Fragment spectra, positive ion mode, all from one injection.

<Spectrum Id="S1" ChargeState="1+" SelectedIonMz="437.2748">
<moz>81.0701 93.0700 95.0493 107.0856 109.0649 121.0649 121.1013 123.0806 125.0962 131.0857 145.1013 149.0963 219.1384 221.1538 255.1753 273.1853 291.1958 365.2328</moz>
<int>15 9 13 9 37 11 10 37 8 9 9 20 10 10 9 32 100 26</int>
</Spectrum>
Ion C21H41O9+, likely [M+H]+ of C21H40O9; structure open. Eluted at 292 s.
Peaks:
  365.2328 = C21H33O5+ (H8O4 lost)
  291.1958 = C18H27O3+
  273.1853 = C18H25O2+
  221.1538 = C14H21O2+
  219.1384 = C14H19O2+
  149.0963 = C10H13O+
  145.1013 = C11H13+
  131.0857 = C10H11+
  125.0962 = C8H13O+
  123.0806 = C8H11O+
  121.1013 = C9H13+
  121.0649 = C8H9O+
  109.0649 = C7H9O+
  107.0856 = C8H11+
  95.0493 = C6H7O+
  93.0700 = C7H9+
  81.0701 = C6H9+

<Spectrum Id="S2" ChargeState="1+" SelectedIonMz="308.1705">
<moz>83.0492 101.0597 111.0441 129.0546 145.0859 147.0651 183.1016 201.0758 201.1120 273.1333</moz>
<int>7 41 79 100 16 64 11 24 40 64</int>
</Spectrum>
Ion C13H26NO7+, likely [M+NH4]+ of C13H22O7; structure open. Eluted at 325 s.
Peaks:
  273.1333 = C13H21O6+ (H2O + NH3 lost)
  201.1120 = C10H17O4+
  183.1016 = C10H15O3+
  145.0859 = C7H13O3+
  111.0441 = C6H7O2+
  101.0597 = C5H9O2+
  83.0492 = C5H7O+

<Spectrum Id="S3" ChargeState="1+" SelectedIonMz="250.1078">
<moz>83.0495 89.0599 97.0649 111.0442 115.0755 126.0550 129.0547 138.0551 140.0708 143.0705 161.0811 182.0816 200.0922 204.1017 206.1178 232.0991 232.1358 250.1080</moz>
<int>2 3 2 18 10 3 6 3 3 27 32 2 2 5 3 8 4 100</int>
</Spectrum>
Ion formula C13H16NO4+; adduct and structure open. Eluted at 58 s.
Peaks:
  250.1080 = C13H16NO4+ precursor
  206.1178 = C12H16NO2+ (CO2 lost)
  204.1017 = C12H14NO2+ (CH2O2 lost)
  200.0922 = C9H14NO4+ (C4H2 lost)
  182.0816 = C9H12NO3+ (C4H4O lost)
  161.0811 = C7H13O4+ (C6H3N lost)
  143.0705 = C7H11O3+
  140.0708 = C7H10NO2+
  138.0551 = C7H8NO2+
  126.0550 = C6H8NO2+
  115.0755 = C6H11O2+
  111.0442 = C6H7O2+
  97.0649 = C6H9O+
  89.0599 = C4H9O2+
  83.0495 = C5H7O+

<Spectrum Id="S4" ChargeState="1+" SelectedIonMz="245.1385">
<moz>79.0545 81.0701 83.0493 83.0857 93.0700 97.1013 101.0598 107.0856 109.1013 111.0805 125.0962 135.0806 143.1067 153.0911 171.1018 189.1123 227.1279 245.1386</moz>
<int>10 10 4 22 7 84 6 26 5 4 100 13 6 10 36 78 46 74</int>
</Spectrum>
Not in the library, but it fragments like Diethyl 2-methyl-3-oxosuccinate (CCOC(=O)C(=O)C(C)C(=O)OCC) offset by +42.0470 = +C3H6. Ion C12H21O5+, neutral C12H20O5. Treat the relationship as a lead only. Eluted at 304 s.
Peaks:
  245.1386 = C12H21O5+ precursor
  189.1123 = C9H17O4+ (C3H4O lost)
  171.1018 = C9H15O3+ (C3H6O2 lost)
  153.0911 = C9H13O2+ (C3H8O3 lost)
  135.0806 = C9H11O+
  125.0962 = C8H13O+
  111.0805 = C7H11O+
  109.1013 = C8H13+
  107.0856 = C8H11+
  97.1013 = C7H13+
  93.0700 = C7H9+
  83.0857 = C6H11+
  81.0701 = C6H9+
  79.0545 = C6H7+

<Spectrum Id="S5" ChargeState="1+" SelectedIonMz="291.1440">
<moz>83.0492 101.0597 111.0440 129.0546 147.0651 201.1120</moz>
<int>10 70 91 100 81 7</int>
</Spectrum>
Ion C13H23O7+, likely [M+H]+ of C13H22O7; structure open. Eluted at 326 s.
Peaks:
  201.1120 = C10H17O4+ (C3H6O3 lost)
  111.0440 = C6H7O2+
  101.0597 = C5H9O2+
  83.0492 = C5H7O+

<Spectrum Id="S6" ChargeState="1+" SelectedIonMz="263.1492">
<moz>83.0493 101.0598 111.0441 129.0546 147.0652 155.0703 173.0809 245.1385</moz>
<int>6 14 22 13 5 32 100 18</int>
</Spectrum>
Ion C12H23O6+, likely [M+H]+ of C12H22O6; structure open. Class: Fatty Acyls. Eluted at 266 s.
Peaks:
  245.1385 = C12H21O5+ (H2O lost)
  173.0809 = C8H13O4+ (C4H10O2 lost)
  111.0441 = C6H7O2+
  101.0598 = C5H9O2+
  83.0493 = C5H7O+

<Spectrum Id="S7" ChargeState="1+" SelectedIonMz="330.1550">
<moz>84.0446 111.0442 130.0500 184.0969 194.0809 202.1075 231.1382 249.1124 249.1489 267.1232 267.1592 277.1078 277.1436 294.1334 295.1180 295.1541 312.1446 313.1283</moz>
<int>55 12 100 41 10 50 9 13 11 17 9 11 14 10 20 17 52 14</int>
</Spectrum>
Ion formula C15H24NO7+; adduct and structure open. Eluted at 320 s.
Peaks:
  313.1283 = C15H21O7+ (NH3 lost)
  312.1446 = C15H22NO6+ (H2O lost)
  295.1180 = C15H19O6+ (H2O + NH3 lost)
  294.1334 = C15H20NO5+ (2 H2O lost)
  277.1078 = C15H17O5+ (2 H2O + NH3 lost)
  267.1232 = C14H19O5+ (CH5NO2 lost)
  249.1124 = C14H17O4+ (CH7NO3 lost)
  202.1075 = C9H16NO4+
  194.0809 = C10H12NO3+
  184.0969 = C9H14NO3+
  130.0500 = C5H8NO3+
  111.0442 = C6H7O2+
  84.0446 = C4H6NO+

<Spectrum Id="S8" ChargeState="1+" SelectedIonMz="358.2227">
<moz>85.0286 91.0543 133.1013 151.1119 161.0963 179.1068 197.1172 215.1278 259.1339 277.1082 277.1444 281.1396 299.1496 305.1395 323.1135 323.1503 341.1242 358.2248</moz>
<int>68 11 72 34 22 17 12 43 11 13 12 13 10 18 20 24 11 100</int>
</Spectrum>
[M+H]+ of CAR 11:2;O2, C18H31NO6 (rule-based lipid annotation). Eluted at 305 s.
Peaks:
  358.2248 = C18H32NO6+ precursor
  299.1496 = C15H23O6+ (C3H9N lost)
  277.1444 = C16H21O4+ (C2H11NO2 lost)
  259.1339 = C16H19O3+ (C2H13NO3 lost)
  215.1278 = C11H19O4+
  197.1172 = C11H17O3+
  179.1068 = C11H15O2+
  161.0963 = C11H13O+
  151.1119 = C10H15O+
  133.1013 = C10H13+
  91.0543 = C7H7+
  85.0286 = C4H5O2+

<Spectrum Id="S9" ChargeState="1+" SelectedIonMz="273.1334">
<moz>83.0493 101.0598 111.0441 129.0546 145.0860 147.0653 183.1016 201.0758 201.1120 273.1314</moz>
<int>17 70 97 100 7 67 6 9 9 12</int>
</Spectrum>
Ion formula C13H21O6+; adduct and structure open. Eluted at 326 s.
Peaks:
  273.1314 = C13H21O6+ precursor
  201.1120 = C10H17O4+ (C3H4O2 lost)
  201.0758 = C9H13O5+ (C4H8O lost)
  183.1016 = C10H15O3+ (C3H6O3 lost)
  145.0860 = C7H13O3+
  111.0441 = C6H7O2+
  101.0598 = C5H9O2+
  83.0493 = C5H7O+

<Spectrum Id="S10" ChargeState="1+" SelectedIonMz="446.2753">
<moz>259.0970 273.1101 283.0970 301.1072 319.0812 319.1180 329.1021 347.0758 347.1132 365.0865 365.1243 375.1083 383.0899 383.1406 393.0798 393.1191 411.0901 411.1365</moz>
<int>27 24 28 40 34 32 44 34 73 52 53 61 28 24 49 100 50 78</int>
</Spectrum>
No annotation. Eluted at 144 s.

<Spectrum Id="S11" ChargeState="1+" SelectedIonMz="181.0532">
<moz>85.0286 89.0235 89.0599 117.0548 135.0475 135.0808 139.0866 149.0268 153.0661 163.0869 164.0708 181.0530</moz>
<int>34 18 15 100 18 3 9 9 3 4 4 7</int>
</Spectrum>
Ion C6H13O4S+, likely [M+H]+ of C6H12O4S; structure open. Eluted at 60 s.
Peaks:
  181.0530 = C6H13O4S+ precursor
  149.0268 = C5H9O3S+ (CH4O lost)
  135.0475 = C5H11O2S+ (CH2O2 lost)
  117.0548 = C5H9O3+ (CH4OS lost)
  89.0599 = C4H9O2+ (C2H4O2S lost)
  89.0235 = C3H5O3+ (C3H8OS lost)
  85.0286 = C4H5O2+ (C2H8O2S lost)

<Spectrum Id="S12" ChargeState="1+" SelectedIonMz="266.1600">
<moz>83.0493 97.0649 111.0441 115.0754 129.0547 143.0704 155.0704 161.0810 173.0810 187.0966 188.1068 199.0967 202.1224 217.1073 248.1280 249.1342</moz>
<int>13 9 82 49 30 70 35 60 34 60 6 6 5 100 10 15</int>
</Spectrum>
Ion C11H24NO6+, likely [M+NH4]+ of C11H20O6; structure open. Eluted at 295 s.
Structure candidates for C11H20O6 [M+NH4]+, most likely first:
  6-O-[2-(2-hydroxyethoxy)ethyl] 1-O-methyl hexanedioate, COC(=O)CCCCC(=O)OCCOCCO (in silico): 0.15
  O=C(O)CCCCCC(=O)OCCOCCO (in silico): 0.03
  not listed: 0.82
Peaks:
  249.1342 = C11H21O6+ (NH3 lost)
  217.1073 = C10H17O5+ (CH7NO lost)
  199.0967 = C10H15O4+ (CH9NO2 lost)
  187.0966 = C9H15O4+ (C2H9NO2 lost)
  173.0810 = C8H13O4+ (C3H11NO2 lost)
  161.0810 = C7H13O4+
  155.0704 = C8H11O3+
  143.0704 = C7H11O3+
  115.0754 = C6H11O2+
  111.0441 = C6H7O2+
  97.0649 = C6H9O+
  83.0493 = C5H7O+

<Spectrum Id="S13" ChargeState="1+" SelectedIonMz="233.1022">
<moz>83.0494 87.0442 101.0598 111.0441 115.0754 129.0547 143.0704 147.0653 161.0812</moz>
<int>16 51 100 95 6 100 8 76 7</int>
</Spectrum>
Ion C10H17O6+, likely [M+H]+ of C10H16O6; structure open. Eluted at 264 s.
Structure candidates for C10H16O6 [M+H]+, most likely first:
  6-(3-carboxypropoxy)-6-oxohexanoic acid, O=C(O)CCCCC(=O)OCCCC(=O)O: 0.21
  3-ethyl-2,2-dihydroxy-1,4-dioxecane-5,10-dione, CCC1OC(=O)CCCCC(=O)OC1(O)O: 0.04
  2,2-dihydroxy-1,6-dioxacyclododecane-7,12-dione, O=C1CCCCC(=O)OC(O)(O)CCCO1: 0.03
  not listed: 0.72
Peaks:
  161.0812 = C7H13O4+ (C3H4O2 lost)
  143.0704 = C7H11O3+ (C3H6O3 lost)
  115.0754 = C6H11O2+
  111.0441 = C6H7O2+
  101.0598 = C5H9O2+
  87.0442 = C4H7O2+
  83.0494 = C5H7O+

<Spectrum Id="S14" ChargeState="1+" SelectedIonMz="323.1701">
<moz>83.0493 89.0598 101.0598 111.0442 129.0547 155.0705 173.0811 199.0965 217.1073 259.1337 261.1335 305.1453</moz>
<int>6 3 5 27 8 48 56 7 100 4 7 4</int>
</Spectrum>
Ion formula C14H27O8+; adduct and structure open. Eluted at 255 s.
Peaks:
  261.1335 = C12H21O6+ (C2H6O2 lost)
  217.1073 = C10H17O5+
  173.0811 = C8H13O4+
  155.0705 = C8H11O3+
  111.0442 = C6H7O2+
  101.0598 = C5H9O2+
  83.0493 = C5H7O+

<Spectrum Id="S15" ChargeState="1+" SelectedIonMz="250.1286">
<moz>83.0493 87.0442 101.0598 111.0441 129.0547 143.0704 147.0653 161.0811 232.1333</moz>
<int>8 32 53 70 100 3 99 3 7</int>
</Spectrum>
Ion C10H20NO6+, likely [M+NH4]+ of C10H16O6; structure open. Eluted at 257 s.
Peaks:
  111.0441 = C6H7O2+
  101.0598 = C5H9O2+
  87.0442 = C4H7O2+
  83.0493 = C5H7O+

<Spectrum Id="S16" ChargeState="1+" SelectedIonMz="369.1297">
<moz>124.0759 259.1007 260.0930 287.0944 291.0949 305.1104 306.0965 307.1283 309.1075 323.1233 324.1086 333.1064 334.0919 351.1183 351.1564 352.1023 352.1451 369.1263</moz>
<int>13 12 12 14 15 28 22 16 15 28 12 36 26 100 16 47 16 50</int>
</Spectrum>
Ion formula C16H21N2O8+; adduct and structure open. Eluted at 90 s.
Peaks:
  369.1263 = C16H21N2O8+ precursor
  352.1023 = C16H18NO8+ (NH3 lost)
  351.1183 = C16H19N2O7+ (H2O lost)
  334.0919 = C16H16NO7+ (H2O + NH3 lost)
  324.1086 = C15H18NO7+ (CH3NO lost)
  323.1233 = C15H19N2O6+ (CH2O2 lost)
  309.1075 = C14H17N2O6+ (C2H4O2 lost)
  307.1283 = C15H19N2O5+ (CH2O3 lost)
  306.0965 = C15H16NO6+ (CH5NO2 lost)
  305.1104 = C12H19NO8+•
  291.0949 = C11H17NO8+•
  124.0759 = C7H10NO+

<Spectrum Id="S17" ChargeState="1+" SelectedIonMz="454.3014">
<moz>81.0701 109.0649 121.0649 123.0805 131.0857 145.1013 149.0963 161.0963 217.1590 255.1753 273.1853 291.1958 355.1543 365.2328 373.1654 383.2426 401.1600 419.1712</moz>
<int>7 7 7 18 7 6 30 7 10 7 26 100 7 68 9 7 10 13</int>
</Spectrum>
Ion formula C21H44NO9+; adduct and structure open. This ion alone may not settle the call. Eluted at 317 s.
Peaks:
  383.2426 = C21H35O6+ (H9NO3 lost)
  365.2328 = C21H33O5+ (H11NO4 lost)
  291.1958 = C18H27O3+
  217.1590 = C15H21O+
  161.0963 = C11H13O+
  149.0963 = C10H13O+
  145.1013 = C11H13+
  131.0857 = C10H11+
  123.0805 = C8H11O+
  121.0649 = C8H9O+
  109.0649 = C7H9O+
  81.0701 = C6H9+

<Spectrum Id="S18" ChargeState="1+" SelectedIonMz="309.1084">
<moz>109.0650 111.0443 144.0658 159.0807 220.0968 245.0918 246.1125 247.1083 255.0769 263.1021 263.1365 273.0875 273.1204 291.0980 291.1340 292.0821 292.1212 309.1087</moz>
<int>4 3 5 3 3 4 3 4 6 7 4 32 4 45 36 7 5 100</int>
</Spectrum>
Ion formula C14H17N2O6+; adduct and structure open. Eluted at 85 s.
Peaks:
  309.1087 = C14H17N2O6+ precursor
  292.0821 = C14H14NO6+ (NH3 lost)
  291.0980 = C14H15N2O5+ (H2O lost)
  273.0875 = C14H13N2O4+ (2 H2O lost)
  263.1021 = C13H15N2O4+ (CH2O2 lost)
  255.0769 = C14H11N2O3+ (3 H2O lost)
  247.1083 = C13H15N2O3+ (CH2O3 lost)
  245.0918 = C13H13N2O3+ (CH2O2 + H2O lost)
  220.0968 = C12H14NO3+ (C2H3NO3 lost)
  159.0807 = C11H11O+
  144.0658 = C6H10NO3+
  111.0443 = C6H7O2+
  109.0650 = C7H9O+

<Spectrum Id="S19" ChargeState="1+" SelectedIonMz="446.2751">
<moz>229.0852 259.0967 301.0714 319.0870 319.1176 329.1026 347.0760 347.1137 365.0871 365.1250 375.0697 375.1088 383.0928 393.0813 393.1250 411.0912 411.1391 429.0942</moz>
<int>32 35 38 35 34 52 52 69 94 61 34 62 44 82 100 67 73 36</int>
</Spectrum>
Not annotated. Eluted at 112 s.

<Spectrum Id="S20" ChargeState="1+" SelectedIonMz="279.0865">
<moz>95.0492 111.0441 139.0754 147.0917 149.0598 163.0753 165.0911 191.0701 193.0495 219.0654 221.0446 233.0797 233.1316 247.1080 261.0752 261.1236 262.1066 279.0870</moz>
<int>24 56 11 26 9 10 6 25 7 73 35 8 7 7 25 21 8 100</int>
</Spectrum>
Tentative composition C14H15O6+. Eluted at 185 s.
Peaks:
  279.0870 = C14H15O6+ precursor
  261.0752 = C14H13O5+ (H2O lost)
  221.0446 = C11H9O5+ (C3H6O lost)
  219.0654 = C12H11O4+ (C2H4O2 lost)
  193.0495 = C10H9O4+ (C4H6O2 lost)
  191.0701 = C11H11O3+ (C3H4O3 lost)
  165.0911 = C10H13O2+
  163.0753 = C10H11O2+
  149.0598 = C9H9O2+
  139.0754 = C8H11O2+
  111.0441 = C6H7O2+
  95.0492 = C6H7O+

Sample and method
Source given for the study: environmental samples
MS platform: Q Exactive
Study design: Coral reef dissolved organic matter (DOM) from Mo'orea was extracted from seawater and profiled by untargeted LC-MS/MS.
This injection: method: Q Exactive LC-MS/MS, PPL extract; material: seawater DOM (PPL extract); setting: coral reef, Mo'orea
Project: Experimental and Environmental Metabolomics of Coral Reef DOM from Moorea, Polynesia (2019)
